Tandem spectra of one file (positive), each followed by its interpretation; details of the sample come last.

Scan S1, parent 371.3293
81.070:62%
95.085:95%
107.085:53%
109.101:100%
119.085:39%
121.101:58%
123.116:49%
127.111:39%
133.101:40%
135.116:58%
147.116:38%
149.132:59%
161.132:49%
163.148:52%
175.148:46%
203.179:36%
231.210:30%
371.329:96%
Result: Level 3: related to the [M+H-2H2O]+ ion of Protopanaxadiol, CC(C)=CCCC(C)(O)C1CCC2(C)C1C(O)CC1C3(C)CCC(O)C(C)(C)C3CCC12C, with -C4H6 (-54.0470 Da). That gives C26H43O+. The scaffold is a hypothesis. Elutes at 418 s.
Assigned peaks: m/z 371.329 precursor | m/z 231.210 C17H27+ (C9H16O lost) | m/z 203.179 C15H23+ (C11H20O lost) | m/z 175.148 C13H19+ (C13H24O lost) | m/z 163.148 C12H19+ | m/z 161.132 C12H17+ | m/z 149.132 C11H17+ | m/z 147.116 C11H15+ | m/z 135.116 C10H15+ | m/z 133.101 C10H13+ | m/z 119.085 C9H11+ | m/z 109.101 C8H13+ | m/z 107.085 C8H11+ | m/z 95.085 C7H11+ | m/z 81.070 C6H9+

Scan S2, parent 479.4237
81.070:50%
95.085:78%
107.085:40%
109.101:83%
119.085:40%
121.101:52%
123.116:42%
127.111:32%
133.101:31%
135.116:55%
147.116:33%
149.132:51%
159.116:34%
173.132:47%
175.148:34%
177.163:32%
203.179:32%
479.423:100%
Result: Level 3: related to the [M+H-2H2O]+ ion of Protopanaxadiol, CC(C)=CCCC(C)(O)C1CCC2(C)C1C(O)CC1C3(C)CCC(O)C(C)(C)C3CCC12C, with +C4H6 (+54.0470 Da). That gives C34H55O+. The formula is firmer than the structure. Elutes at 418 s.
Assigned peaks: m/z 479.423 precursor | m/z 203.179 C15H23+ | m/z 177.163 C13H21+ | m/z 175.148 C13H19+ | m/z 173.132 C13H17+ | m/z 159.116 C12H15+ | m/z 149.132 C11H17+ | m/z 147.116 C11H15+ | m/z 135.116 C10H15+ | m/z 133.101 C10H13+ | m/z 119.085 C9H11+ | m/z 109.101 C8H13+ | m/z 107.085 C8H11+ | m/z 95.085 C7H11+ | m/z 81.070 C6H9+

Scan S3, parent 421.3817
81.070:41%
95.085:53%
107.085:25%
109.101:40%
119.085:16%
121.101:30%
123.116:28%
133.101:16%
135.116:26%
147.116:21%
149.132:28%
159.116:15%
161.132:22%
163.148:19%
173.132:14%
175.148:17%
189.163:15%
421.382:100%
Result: Composition C31H49+; not identified further. Confidence 0.91. Elutes at 419 s.
Assigned peaks: m/z 421.382 precursor | m/z 189.163 C14H21+ | m/z 175.148 C13H19+ | m/z 173.132 C13H17+ | m/z 163.148 C12H19+ | m/z 161.132 C12H17+ | m/z 159.116 C12H15+ | m/z 149.132 C11H17+ | m/z 147.116 C11H15+ | m/z 135.116 C10H15+ | m/z 133.101 C10H13+ | m/z 119.085 C9H11+ | m/z 109.101 C8H13+ | m/z 107.085 C8H11+ | m/z 95.085 C7H11+ | m/z 81.070 C6H9+

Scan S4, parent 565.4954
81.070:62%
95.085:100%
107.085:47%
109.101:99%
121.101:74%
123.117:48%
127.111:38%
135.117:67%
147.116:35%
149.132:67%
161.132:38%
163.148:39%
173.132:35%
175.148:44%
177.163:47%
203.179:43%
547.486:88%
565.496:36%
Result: Precursor ion composition C39H65O2+; no structure assigned. Elutes at 420 s.
Assigned peaks: m/z 565.496 precursor | m/z 547.486 C39H63O+ (H2O lost) | m/z 203.179 C15H23+ | m/z 177.163 C13H21+ | m/z 175.148 C13H19+ | m/z 173.132 C13H17+ | m/z 163.148 C12H19+ | m/z 161.132 C12H17+ | m/z 149.132 C11H17+ | m/z 147.116 C11H15+ | m/z 135.117 C10H15+ | m/z 127.111 C8H15O+ | m/z 109.101 C8H13+ | m/z 107.085 C8H11+ | m/z 95.085 C7H11+ | m/z 81.070 C6H9+

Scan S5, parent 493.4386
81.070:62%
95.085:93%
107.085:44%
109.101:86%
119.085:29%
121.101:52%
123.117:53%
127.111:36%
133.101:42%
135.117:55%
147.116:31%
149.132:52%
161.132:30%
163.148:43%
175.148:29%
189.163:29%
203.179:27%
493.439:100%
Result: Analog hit: Protopanaxadiol | CC(C)=CCCC(C)(O)C1CCC2(C)C1C(O)CC1C3(C)CCC(O)C(C)(C)C3CCC12C | [M+H-2H2O]+ | delta +68.0626 | +C5H8. That gives C35H57O+. The formula is firmer than the structure. Elutes at 421 s.
Assigned peaks: m/z 493.439 precursor | m/z 203.179 C15H23+ | m/z 189.163 C14H21+ | m/z 175.148 C13H19+ | m/z 163.148 C12H19+ | m/z 161.132 C12H17+ | m/z 149.132 C11H17+ | m/z 147.116 C11H15+ | m/z 135.117 C10H15+ | m/z 133.101 C10H13+ | m/z 119.085 C9H11+ | m/z 109.101 C8H13+ | m/z 107.085 C8H11+ | m/z 95.085 C7H11+ | m/z 81.070 C6H9+

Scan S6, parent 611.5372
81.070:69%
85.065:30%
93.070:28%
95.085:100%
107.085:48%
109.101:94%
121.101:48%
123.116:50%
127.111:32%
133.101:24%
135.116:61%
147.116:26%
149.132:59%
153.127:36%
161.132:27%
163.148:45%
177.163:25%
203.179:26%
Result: Ion C41H71O3+; neutral C41H70O3, RDBE 7; structure open. Elutes at 432 s.
Assigned peaks: m/z 203.179 C15H23+ | m/z 177.163 C13H21+ | m/z 163.148 C12H19+ | m/z 161.132 C12H17+ | m/z 153.127 C10H17O+ | m/z 149.132 C11H17+ | m/z 147.116 C11H15+ | m/z 135.116 C10H15+ | m/z 133.101 C10H13+ | m/z 127.111 C8H15O+ | m/z 109.101 C8H13+ | m/z 107.085 C8H11+ | m/z 95.085 C7H11+ | m/z 93.070 C7H9+ | m/z 85.065 C5H9O+ | m/z 81.070 C6H9+

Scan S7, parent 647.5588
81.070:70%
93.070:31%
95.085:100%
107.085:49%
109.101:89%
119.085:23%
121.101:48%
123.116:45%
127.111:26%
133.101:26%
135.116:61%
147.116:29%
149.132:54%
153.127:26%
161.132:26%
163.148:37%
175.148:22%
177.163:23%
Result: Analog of DG 36:2; mass difference +26.0157, +C2H2. Ion C41H75O5+, neutral C41H74O5. The link is tentative. Elutes at 432 s.
Assigned peaks: m/z 177.163 C13H21+ | m/z 175.148 C13H19+ | m/z 163.148 C12H19+ | m/z 161.132 C12H17+ | m/z 153.127 C10H17O+ | m/z 149.132 C11H17+ | m/z 147.116 C11H15+ | m/z 135.116 C10H15+ | m/z 133.101 C10H13+ | m/z 119.085 C9H11+ | m/z 109.101 C8H13+ | m/z 107.085 C8H11+ | m/z 95.085 C7H11+ | m/z 93.070 C7H9+ | m/z 81.070 C6H9+

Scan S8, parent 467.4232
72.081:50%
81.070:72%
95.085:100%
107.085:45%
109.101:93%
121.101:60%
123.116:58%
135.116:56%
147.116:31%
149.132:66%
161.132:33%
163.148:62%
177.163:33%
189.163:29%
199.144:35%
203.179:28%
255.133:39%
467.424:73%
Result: Composition C33H55O+; not identified further. Likely class: Prenol lipids. Confidence 0.99. Elutes at 436 s.
Assigned peaks: m/z 467.424 precursor | m/z 203.179 C15H23+ | m/z 189.163 C14H21+ | m/z 177.163 C13H21+ | m/z 163.148 C12H19+ | m/z 161.132 C12H17+ | m/z 149.132 C11H17+ | m/z 147.116 C11H15+ | m/z 135.116 C10H15+ | m/z 109.101 C8H13+ | m/z 107.085 C8H11+ | m/z 95.085 C7H11+ | m/z 81.070 C6H9+

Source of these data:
Organism: Alternaria
Instrument: Q Exactive
Sample: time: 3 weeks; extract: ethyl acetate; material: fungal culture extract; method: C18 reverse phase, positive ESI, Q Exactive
Project: Chemical and Genetic Fungal Diversity
Tags: LCMS, ALTERNARIA
